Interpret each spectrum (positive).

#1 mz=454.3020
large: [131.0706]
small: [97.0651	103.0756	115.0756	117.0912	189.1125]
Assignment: Tentative composition C21H44NO9+. (p = 0.66). It comes off at 437 s.

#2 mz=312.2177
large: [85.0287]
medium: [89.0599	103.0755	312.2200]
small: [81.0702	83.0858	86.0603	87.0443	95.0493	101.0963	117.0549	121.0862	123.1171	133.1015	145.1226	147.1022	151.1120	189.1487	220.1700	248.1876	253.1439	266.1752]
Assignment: Level 3: CAR 10:2 | C17H29NO4 | [M+H]+. The chain is known only by its carbons and double bonds. It comes off at 439 s.

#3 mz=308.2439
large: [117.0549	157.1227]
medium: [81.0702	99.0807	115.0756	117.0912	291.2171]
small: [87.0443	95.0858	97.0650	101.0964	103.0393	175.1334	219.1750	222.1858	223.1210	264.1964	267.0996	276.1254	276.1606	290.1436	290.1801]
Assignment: Likely formula C15H30O5 ([M+NH4]+, ion C15H34NO5+). (p = 0.94). It comes off at 441 s.

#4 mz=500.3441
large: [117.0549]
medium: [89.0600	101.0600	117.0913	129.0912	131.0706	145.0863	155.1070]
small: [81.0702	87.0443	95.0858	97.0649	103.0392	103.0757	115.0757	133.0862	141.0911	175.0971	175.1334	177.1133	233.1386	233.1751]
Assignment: Likely formula C23H46O10 ([M+NH4]+, ion C23H50NO10+). (p = 0.94). It comes off at 442 s.

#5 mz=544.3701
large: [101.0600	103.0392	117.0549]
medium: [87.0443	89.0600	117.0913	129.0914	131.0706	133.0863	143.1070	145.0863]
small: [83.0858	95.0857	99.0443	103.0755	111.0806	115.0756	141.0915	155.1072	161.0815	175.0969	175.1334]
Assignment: Fragments: 103.0392 C4H7O3+, 101.0600 C5H9O2+. Likely formula C25H50O11 ([M+NH4]+, ion C25H54NO11+). Likely class: Carboxylic acids and derivatives. (p = 0.93). It comes off at 443 s.

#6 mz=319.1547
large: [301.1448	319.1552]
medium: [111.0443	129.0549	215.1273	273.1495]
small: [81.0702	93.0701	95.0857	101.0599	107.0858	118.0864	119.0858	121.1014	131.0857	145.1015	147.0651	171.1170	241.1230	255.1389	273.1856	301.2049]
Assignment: Likely formula C18H22O5 ([M+H]+, ion C18H23O5+). (p = 0.85). It comes off at 445 s.

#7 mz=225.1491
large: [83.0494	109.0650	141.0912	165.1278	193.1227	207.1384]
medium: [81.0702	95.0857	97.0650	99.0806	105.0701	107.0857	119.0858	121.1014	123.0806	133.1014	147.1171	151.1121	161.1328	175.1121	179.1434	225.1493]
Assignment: Likely formula C13H20O3 ([M+H]+, ion C13H21O3+). (p = 0.96). It comes off at 445 s.

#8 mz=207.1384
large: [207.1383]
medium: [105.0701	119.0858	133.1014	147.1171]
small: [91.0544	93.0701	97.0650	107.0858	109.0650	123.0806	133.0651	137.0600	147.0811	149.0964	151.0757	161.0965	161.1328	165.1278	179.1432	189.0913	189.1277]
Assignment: The ion is C13H19O2+. (p = 1.00). It comes off at 446 s.

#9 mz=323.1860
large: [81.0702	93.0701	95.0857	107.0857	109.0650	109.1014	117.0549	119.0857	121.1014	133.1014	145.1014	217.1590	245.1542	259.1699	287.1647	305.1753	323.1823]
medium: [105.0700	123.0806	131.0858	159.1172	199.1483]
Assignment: No confident match or formula. It comes off at 446 s.

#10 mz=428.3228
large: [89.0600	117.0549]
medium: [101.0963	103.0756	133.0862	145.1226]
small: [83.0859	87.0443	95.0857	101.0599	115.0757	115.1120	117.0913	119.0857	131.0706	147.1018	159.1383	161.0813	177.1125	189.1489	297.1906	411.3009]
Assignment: Likely formula C20H42O8 ([M+NH4]+, ion C20H46NO8+). Likely class: Organooxygen compounds. (p = 0.91). It comes off at 447 s.

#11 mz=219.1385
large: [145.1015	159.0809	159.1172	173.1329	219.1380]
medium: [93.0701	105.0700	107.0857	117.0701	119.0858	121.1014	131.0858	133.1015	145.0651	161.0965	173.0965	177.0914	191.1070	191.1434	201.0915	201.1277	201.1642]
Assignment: The ion is C14H19O2+. May be an in-source fragment. (p = 1.00). It comes off at 447 s.

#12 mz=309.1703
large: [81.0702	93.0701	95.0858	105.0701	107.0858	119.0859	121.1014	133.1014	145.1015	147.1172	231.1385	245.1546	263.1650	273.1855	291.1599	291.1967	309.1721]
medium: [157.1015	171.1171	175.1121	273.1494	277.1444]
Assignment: No confident match or formula. It comes off at 448 s.

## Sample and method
Source given for the study: environmental samples
Mass spectrometer: Q Exactive
Preparation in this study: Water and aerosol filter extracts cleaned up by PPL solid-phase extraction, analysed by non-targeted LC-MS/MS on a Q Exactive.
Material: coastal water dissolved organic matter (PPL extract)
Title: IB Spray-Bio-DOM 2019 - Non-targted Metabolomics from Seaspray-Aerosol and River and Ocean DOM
